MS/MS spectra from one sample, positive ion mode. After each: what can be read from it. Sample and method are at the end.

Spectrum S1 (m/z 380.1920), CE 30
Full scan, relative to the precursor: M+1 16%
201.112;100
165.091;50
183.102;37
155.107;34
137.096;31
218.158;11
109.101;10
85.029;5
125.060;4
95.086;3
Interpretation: Ion C16H30NO9+, likely [M+NH4]+ of C16H26O9; structure open. Estimated probability 0.99. Elutes at 244 s.
Fragment ions: 201.112 C10H17O4+ | 183.102 C10H15O3+ | 165.091 C10H13O2+ | 155.107 C9H15O2+ | 137.096 C9H13O+ | 109.101 C8H13+ | 85.029 C4H5O2+

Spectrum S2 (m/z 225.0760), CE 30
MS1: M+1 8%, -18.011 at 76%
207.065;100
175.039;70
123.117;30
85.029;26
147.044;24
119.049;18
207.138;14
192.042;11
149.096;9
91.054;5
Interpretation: [M+H]+ of C11H12O5. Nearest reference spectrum Sinapic acid, c1(C=CC(=O)O)cc(OC)c(O)c(OC)c1; the fit is partial, so an isomer is as likely. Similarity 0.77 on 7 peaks. Elutes at 240 s.
Fragment ions: 207.065 C11H11O4+ (loss of H2O) | 192.042 C10H8O4+• | 175.039 C10H7O3+ (loss of CH6O2) | 147.044 C9H7O2+ (loss of C2H6O3) | 119.049 C8H7O+ | 91.054 C7H7+

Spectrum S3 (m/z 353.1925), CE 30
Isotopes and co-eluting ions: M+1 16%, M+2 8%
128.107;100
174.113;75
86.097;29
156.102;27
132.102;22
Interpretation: Ion formula C14H29N2O8+; adduct and structure open. Class: Carboxylic acids and derivatives. Estimated probability 1.00. Elutes at 236 s.
Fragment ions: 174.113 C8H16NO3+ | 156.102 C8H14NO2+ | 132.102 C6H14NO2+ | 128.107 C7H14NO+ | 86.097 C5H12N+

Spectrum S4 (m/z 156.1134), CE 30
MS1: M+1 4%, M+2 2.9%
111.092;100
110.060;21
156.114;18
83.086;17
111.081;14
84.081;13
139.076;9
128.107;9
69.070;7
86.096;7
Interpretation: Ion formula C7H14N3O+; adduct and structure open. Class: Carboxylic acids and derivatives. Estimated probability 0.98. Elutes at 239 s.
Fragment ions: 156.114 precursor | 111.092 C6H11N2+ (loss of CH3NO) | 110.060 C6H8NO+ (loss of CH6N2) | 86.096 C5H12N+ (loss of C2H2N2O) | 84.081 C5H10N+ (loss of C2H4N2O) | 83.086 C6H11+ (loss of CH3N3O) | 69.070 C5H9+ (loss of C2H5N3O)

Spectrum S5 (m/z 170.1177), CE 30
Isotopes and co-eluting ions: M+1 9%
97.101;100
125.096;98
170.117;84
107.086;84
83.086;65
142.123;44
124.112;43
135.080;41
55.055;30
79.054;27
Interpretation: Ion formula C9H16NO2+; adduct and structure open. Estimated probability 1.00. Elutes at 240 s.
Fragment ions: 170.117 precursor | 142.123 C8H16NO+ (loss of CO) | 135.080 C9H11O+ (loss of H2O + NH3) | 125.096 C8H13O+ (loss of CH3NO) | 124.112 C8H14N+ (loss of CH2O2) | 107.086 C8H11+ (loss of CH5NO2) | 97.101 C7H13+ (loss of C2H3NO2) | 83.086 C6H11+ (loss of C3H5NO2) | 79.054 C6H7+ (loss of C3H9NO2) | 55.055 C4H7+

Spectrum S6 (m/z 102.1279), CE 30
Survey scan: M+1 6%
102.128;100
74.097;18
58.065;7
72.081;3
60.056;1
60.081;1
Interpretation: Ion C6H16N+, likely [M+H]+ of C6H15N; structure open. Class: Organonitrogen compounds. Estimated probability 0.92. Elutes at 241 s.
Fragment ions: 102.128 precursor | 74.097 C4H12N+ (loss of C2H4) | 72.081 C4H10N+ (loss of C2H6) | 60.081 C3H10N+ (loss of C3H6) | 58.065 C3H8N+ (loss of C3H8)
Structure candidates for C6H15N [M+H]+, most likely first: 0.45 Triethylamine, CCN(CC)CC | 0.55 other

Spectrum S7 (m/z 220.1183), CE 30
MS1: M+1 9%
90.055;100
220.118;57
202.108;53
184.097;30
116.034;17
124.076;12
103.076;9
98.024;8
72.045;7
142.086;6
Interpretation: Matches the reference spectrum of pantothenic acid. Formula C9H17NO5, ion [M+H]+, structure CC(C)(CO)C(O)C(=O)NCCC(=O)O. Elutes at 238 s.
Fragment ions: 220.118 precursor | 202.108 C9H16NO4+ (loss of H2O) | 184.097 C9H14NO3+ (loss of 2 H2O) | 142.086 C7H12NO2+ (loss of C2H6O3) | 124.076 C7H10NO+ (loss of C2H8O4) | 116.034 C4H6NO3+ | 103.076 C5H11O2+ | 98.024 C4H4NO2+ | 90.055 C3H8NO2+ | 72.045 C3H6NO+

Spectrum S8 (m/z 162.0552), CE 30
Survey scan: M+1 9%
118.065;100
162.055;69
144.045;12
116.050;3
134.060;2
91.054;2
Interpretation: Indole-3-carboxylic acid, C9H7NO2, [M+H]+, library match (level 2). SMILES O=C(O)c1c[nH]c2ccccc12 A positional isomer or stereoisomer could give the same spectrum. Compound class: Indoles and derivatives. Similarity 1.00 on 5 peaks. Elutes at 239 s.
Fragment ions: 162.055 precursor | 144.045 C9H6NO+ (loss of H2O) | 134.060 C8H8NO+ (loss of CO) | 118.065 C8H8N+ (loss of CO2) | 116.050 C8H6N+ (loss of CH2O2) | 91.054 C7H7+ (loss of C2HNO2)

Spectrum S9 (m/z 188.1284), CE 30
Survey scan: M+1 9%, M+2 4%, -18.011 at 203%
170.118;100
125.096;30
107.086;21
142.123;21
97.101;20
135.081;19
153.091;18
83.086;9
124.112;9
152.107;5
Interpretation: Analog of Azelaic acid (O=C(O)CCCCCCCC(=O)O); mass difference -0.9840, +HN -O. So [M+H]+ of C9H17NO3. Reads as O replaced by NH (such as acid to amide). The link is tentative. Elutes at 242 s.
Fragment ions: 170.118 C9H16NO2+ (loss of H2O) | 153.091 C9H13O2+ (loss of H2O + NH3) | 152.107 C9H14NO+ (loss of 2 H2O) | 142.123 C8H16NO+ (loss of CH2O2) | 135.081 C9H11O+ (loss of 2 H2O + NH3) | 125.096 C8H13O+ (loss of CH5NO2) | 124.112 C8H14N+ (loss of CH2O2 + H2O) | 107.086 C8H11+ (loss of CH7NO3) | 97.101 C7H13+ (loss of C2H5NO3) | 83.086 C6H11+

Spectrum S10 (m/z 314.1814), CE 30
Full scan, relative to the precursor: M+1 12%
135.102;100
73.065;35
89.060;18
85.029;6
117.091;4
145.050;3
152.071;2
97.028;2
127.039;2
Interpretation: Ion formula C12H28NO8+; adduct and structure open. Class: Organooxygen compounds. Estimated probability 1.00. Elutes at 238 s.
Fragment ions: 135.102 C6H15O3+ | 117.091 C6H13O2+ | 89.060 C4H9O2+ | 85.029 C4H5O2+ | 73.065 C4H9O+

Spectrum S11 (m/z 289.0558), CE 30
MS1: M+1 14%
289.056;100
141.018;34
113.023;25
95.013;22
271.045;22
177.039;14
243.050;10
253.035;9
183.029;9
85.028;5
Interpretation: Ion C11H13O9+, likely [M+H]+ of C11H12O9; structure open. Estimated probability 0.72. Elutes at 241 s.
Fragment ions: 289.056 precursor | 271.045 C11H11O8+ (loss of H2O) | 253.035 C11H9O7+ (loss of 2 H2O) | 243.050 C10H11O7+ (loss of CH2O2) | 183.029 C8H7O5+ | 177.039 C6H9O6+ | 141.018 C6H5O4+ | 113.023 C5H5O3+ | 95.013 C5H3O2+ | 85.028 C4H5O2+

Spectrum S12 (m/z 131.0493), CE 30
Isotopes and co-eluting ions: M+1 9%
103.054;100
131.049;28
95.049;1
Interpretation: Ion formula C9H7O+; adduct and structure open. Estimated probability 1.00. Elutes at 244 s.
Fragment ions: 131.049 precursor | 103.054 C8H7+ (loss of CO)
Structure candidates for C9H8O2 [M+H-H2O]+, most likely first: 0.30 Cinnamic acid, O=C(O)C=Cc1ccccc1 | 0.70 other

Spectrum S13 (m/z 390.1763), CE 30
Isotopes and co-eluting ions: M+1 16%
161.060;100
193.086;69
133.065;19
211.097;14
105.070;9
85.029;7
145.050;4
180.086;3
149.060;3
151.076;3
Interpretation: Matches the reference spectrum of Syringin. Formula C17H24O9, ion [M+NH4]+, structure COc1cc(C=CCO)cc(OC)c1OC1OC(CO)C(O)C(O)C1O. A positional isomer or stereoisomer could give the same spectrum. Elutes at 242 s.
Fragment ions: 211.097 C11H15O4+ | 193.086 C11H13O3+ | 161.060 C10H9O2+ | 151.076 C9H11O2+ | 149.060 C9H9O2+ | 145.050 C6H9O4+ | 133.065 C9H9O+ | 105.070 C8H9+ | 85.029 C4H5O2+

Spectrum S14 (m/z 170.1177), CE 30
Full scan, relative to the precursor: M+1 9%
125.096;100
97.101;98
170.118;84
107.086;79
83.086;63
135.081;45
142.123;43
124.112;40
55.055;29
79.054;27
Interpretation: Ion formula C9H16NO2+; adduct and structure open. Estimated probability 1.00. Elutes at 244 s.
Fragment ions: 170.118 precursor | 142.123 C8H16NO+ (loss of CO) | 135.081 C9H11O+ (loss of H2O + NH3) | 125.096 C8H13O+ (loss of CH3NO) | 124.112 C8H14N+ (loss of CH2O2) | 107.086 C8H11+ (loss of CH5NO2) | 97.101 C7H13+ (loss of C2H3NO2) | 83.086 C6H11+ (loss of C3H5NO2) | 79.054 C6H7+ (loss of C3H9NO2) | 55.055 C4H7+

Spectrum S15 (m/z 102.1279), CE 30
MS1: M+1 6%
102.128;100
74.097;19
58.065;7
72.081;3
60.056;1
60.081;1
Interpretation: Ion C6H16N+, likely [M+H]+ of C6H15N; structure open. Class: Organonitrogen compounds. Estimated probability 0.92. Elutes at 238 s.
Fragment ions: 102.128 precursor | 74.097 C4H12N+ (loss of C2H4) | 72.081 C4H10N+ (loss of C2H6) | 58.065 C3H8N+ (loss of C3H8)
Structure candidates for C6H15N [M+H]+, most likely first: 0.45 Triethylamine, CCN(CC)CC | 0.55 other

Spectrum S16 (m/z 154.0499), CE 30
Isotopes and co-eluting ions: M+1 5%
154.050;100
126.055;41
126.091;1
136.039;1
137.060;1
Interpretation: Ion C7H8NO3+, likely [M+H]+ of C7H7NO3; structure open. Class: Pyridines and derivatives. Estimated probability 0.99. Elutes at 241 s.
Fragment ions: 154.050 precursor | 126.055 C6H8NO2+ (loss of CO)

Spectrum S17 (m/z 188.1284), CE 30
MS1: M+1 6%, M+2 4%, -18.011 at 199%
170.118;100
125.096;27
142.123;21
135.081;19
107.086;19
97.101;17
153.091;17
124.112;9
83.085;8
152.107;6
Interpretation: Ion C9H18NO3+, likely [M+H]+ of C9H17NO3; structure open. Class: Fatty Acyls. Estimated probability 0.98. Elutes at 239 s.
Fragment ions: 170.118 C9H16NO2+ (loss of H2O) | 153.091 C9H13O2+ (loss of H2O + NH3) | 152.107 C9H14NO+ (loss of 2 H2O) | 142.123 C8H16NO+ (loss of CH2O2) | 135.081 C9H11O+ (loss of 2 H2O + NH3) | 125.096 C8H13O+ (loss of CH5NO2) | 124.112 C8H14N+ (loss of CH2O2 + H2O) | 107.086 C8H11+ (loss of CH7NO3) | 97.101 C7H13+ (loss of C2H5NO3) | 83.085 C6H11+
Structure candidates for C9H17NO3 [M+H]+, most likely first: 0.35 9-amino-9-oxononanoic acid, NC(=O)CCCCCCCC(=O)O | 0.07 8-amino-7-oxononanoic acid, CC(N)C(=O)CCCCCC(=O)O | 0.05 8-amino-2-methyl-8-oxooctanoic acid, CC(CCCCCC(N)=O)C(=O)O | 0.53 other

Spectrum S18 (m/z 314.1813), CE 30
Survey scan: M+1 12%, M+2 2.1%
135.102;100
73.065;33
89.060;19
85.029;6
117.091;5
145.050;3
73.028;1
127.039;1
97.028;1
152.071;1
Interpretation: Ion C12H28NO8+, likely [M+NH4]+ of C12H24O8; structure open. Estimated probability 1.00. Elutes at 241 s.
Fragment ions: 135.102 C6H15O3+ | 117.091 C6H13O2+ | 89.060 C4H9O2+ | 85.029 C4H5O2+ | 73.065 C4H9O+
Structure candidates for C12H24O8 [M+NH4]+, most likely first: 0.18 CCOCCOCCOC1OC(CO)C(O)C(O)C1O (in silico) | 0.82 other

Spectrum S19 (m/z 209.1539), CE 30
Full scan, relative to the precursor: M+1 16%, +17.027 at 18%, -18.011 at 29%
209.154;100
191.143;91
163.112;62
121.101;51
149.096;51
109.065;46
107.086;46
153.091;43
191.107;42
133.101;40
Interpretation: Ion formula C13H21O2+; adduct and structure open. Estimated probability 1.00. Elutes at 240 s.
Fragment ions: 209.154 precursor | 191.143 C13H19O+ (loss of H2O) | 163.112 C11H15O+ (loss of C2H6O) | 153.091 C9H13O2+ (loss of C4H8) | 149.096 C10H13O+ (loss of C3H8O) | 133.101 C10H13+ (loss of C3H8O2) | 121.101 C9H13+ (loss of C4H8O2) | 109.065 C7H9O+ | 107.086 C8H11+

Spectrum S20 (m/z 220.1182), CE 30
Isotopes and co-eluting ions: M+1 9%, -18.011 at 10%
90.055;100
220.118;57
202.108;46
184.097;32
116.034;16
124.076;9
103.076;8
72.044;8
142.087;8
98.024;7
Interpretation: [M+H]+, C9H17NO5, CC(C)(CO)C(O)C(=O)NCCC(=O)O, pantothenic acid [level 2]. Elutes at 242 s.
Fragment ions: 220.118 precursor | 202.108 C9H16NO4+ (loss of H2O) | 184.097 C9H14NO3+ (loss of 2 H2O) | 142.087 C7H12NO2+ (loss of C2H6O3) | 124.076 C7H10NO+ (loss of C2H8O4) | 116.034 C4H6NO3+ | 103.076 C5H11O2+ | 98.024 C4H4NO2+ | 90.055 C3H8NO2+ | 72.044 C3H6NO+

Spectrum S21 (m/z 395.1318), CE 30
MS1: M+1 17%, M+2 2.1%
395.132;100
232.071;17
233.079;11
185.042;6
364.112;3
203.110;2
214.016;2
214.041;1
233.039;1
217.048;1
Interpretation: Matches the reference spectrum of Syringin. Formula C17H24O9, ion [M+Na]+, structure c1(OC2OC(CO)C(O)C(O)C2O)c(OC)cc(C=CCO)cc1OC. Stereochemistry is not determined. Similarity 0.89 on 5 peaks. Elutes at 244 s.
Fragment ions: 395.132 precursor | 364.112 C16H21NaO8+• | 233.079 C11H14NaO4+ | 232.071 C11H13NaO4+• | 217.048 C10H10NaO4+ | 185.042 C6H10NaO5+

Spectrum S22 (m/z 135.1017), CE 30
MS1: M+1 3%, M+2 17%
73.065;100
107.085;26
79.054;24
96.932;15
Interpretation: Ion formula C6H15O3+; adduct and structure open. Class: Organooxygen compounds. Possibly formed in the source. Estimated probability 1.00. Elutes at 240 s.
Fragment ions: 73.065 C4H9O+ (loss of C2H6O2)

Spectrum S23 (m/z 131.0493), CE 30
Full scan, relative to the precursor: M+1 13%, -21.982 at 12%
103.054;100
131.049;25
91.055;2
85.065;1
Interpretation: Ion formula C9H7O+; adduct and structure open. Estimated probability 1.00. Elutes at 240 s.
Fragment ions: 131.049 precursor | 103.054 C8H7+ (loss of CO)
Structure candidates for C9H8O2 [M+H-H2O]+, most likely first: 0.10 Cinnamic acid, O=C(O)C=Cc1ccccc1 | 0.90 other

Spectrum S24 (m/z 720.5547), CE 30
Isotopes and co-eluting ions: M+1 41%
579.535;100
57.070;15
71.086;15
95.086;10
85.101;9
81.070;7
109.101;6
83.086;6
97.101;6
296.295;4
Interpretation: Level 3: PE 34:0 | C39H78NO8P | [M+H]+. Only the total of carbons and double bonds is known. Elutes at 239 s.
Fragment ions: 579.535 C37H71O4+ | 296.295 C19H38NO+ | 109.101 C8H13+ | 97.101 C7H13+ | 95.086 C7H11+ | 85.101 C6H13+ | 83.086 C6H11+ | 81.070 C6H9+ | 71.086 C5H11+ | 57.070 C4H9+

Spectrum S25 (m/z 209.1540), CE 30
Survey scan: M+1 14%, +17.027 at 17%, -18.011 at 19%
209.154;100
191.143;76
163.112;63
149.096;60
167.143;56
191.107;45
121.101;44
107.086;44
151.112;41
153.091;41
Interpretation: Ion formula C13H21O2+; adduct and structure open. Estimated probability 1.00. Elutes at 237 s.
Fragment ions: 209.154 precursor | 191.143 C13H19O+ (loss of H2O) | 167.143 C11H19O+ (loss of C2H2O) | 163.112 C11H15O+ (loss of C2H6O) | 153.091 C9H13O2+ (loss of C4H8) | 151.112 C10H15O+ (loss of C3H6O) | 149.096 C10H13O+ (loss of C3H8O) | 121.101 C9H13+ (loss of C4H8O2) | 107.086 C8H11+

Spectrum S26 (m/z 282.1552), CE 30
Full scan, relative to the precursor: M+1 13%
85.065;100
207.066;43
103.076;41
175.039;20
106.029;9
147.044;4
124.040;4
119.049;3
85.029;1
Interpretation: Ion C11H24NO7+, likely [M+NH4]+ of C11H20O7; structure open. Estimated probability 0.99. Elutes at 237 s.
Fragment ions: 147.044 C9H7O2+ | 103.076 C5H11O2+ | 85.065 C5H9O+

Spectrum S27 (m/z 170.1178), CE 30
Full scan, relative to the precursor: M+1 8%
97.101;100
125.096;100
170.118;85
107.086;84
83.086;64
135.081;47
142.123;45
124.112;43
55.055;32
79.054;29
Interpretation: Ion formula C9H16NO2+; adduct and structure open. Estimated probability 1.00. Elutes at 237 s.
Fragment ions: 170.118 precursor | 142.123 C8H16NO+ (loss of CO) | 135.081 C9H11O+ (loss of H2O + NH3) | 125.096 C8H13O+ (loss of CH3NO) | 124.112 C8H14N+ (loss of CH2O2) | 107.086 C8H11+ (loss of CH5NO2) | 97.101 C7H13+ (loss of C2H3NO2) | 83.086 C6H11+ (loss of C3H5NO2) | 79.054 C6H7+ (loss of C3H9NO2) | 55.055 C4H7+

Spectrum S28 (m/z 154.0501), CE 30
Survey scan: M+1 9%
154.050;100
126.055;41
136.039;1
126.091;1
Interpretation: Ion C7H8NO3+, likely [M+H]+ of C7H7NO3; structure open. Class: Pyridines and derivatives. Estimated probability 0.99. Elutes at 237 s.
Fragment ions: 154.050 precursor | 126.055 C6H8NO2+ (loss of CO)

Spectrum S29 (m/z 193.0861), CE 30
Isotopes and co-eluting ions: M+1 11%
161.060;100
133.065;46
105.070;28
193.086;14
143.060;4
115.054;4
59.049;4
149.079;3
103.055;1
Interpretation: Ion formula C11H13O3+; adduct and structure open. Estimated probability 1.00. Elutes at 242 s.
Fragment ions: 193.086 precursor | 161.060 C10H9O2+ (loss of CH4O) | 133.065 C9H9O+ (loss of C2H4O2) | 115.054 C9H7+ (loss of C2H6O3) | 105.070 C8H9+ (loss of C3H4O3)

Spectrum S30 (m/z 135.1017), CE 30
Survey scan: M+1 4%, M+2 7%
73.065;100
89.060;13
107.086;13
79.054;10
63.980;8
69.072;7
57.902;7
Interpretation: Ion formula C6H15O3+; adduct and structure open. Class: Organooxygen compounds. Possibly formed in the source. Estimated probability 1.00. Elutes at 243 s.
Fragment ions: 89.060 C4H9O2+ (loss of C2H6O) | 73.065 C4H9O+ (loss of C2H6O2)

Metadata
Species: Arabidopsis thaliana
Instrument: Thermo Q Exactive HF hybrid Orbitrap
Method: HILIC amide, positive mode
Material: plant tissue
Project: Arabidopsis Nit1 knockout metabolomics
Accession: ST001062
